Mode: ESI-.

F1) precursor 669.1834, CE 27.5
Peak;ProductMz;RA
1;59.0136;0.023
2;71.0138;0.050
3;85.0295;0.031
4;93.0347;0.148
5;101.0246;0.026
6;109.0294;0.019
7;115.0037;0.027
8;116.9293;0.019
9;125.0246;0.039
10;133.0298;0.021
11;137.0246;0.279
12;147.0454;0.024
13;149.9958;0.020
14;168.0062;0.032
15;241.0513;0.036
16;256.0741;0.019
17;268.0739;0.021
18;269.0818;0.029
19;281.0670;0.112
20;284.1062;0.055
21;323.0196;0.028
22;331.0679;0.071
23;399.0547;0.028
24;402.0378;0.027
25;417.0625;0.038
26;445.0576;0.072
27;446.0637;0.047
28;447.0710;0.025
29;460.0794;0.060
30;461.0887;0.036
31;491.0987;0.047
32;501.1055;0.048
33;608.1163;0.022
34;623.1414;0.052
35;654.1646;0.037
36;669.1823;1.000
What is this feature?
The ion is C33H33O15-. Confidence 0.91.

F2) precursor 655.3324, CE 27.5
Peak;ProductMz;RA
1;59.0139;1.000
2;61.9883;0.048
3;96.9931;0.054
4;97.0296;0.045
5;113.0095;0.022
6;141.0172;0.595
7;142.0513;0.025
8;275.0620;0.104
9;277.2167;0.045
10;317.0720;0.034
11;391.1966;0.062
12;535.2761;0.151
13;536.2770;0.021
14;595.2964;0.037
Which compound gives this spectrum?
No annotation.

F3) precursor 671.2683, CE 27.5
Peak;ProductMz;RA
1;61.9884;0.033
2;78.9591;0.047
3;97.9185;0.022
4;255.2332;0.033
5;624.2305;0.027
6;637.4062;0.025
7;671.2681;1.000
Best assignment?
Not annotated.

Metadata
Species named by the depositors: Phyllostachys edulis
MS platform: Q Exactive
Project: Reference metabolome of Phyllostachys edulis, several tissues, redundant spectra removed
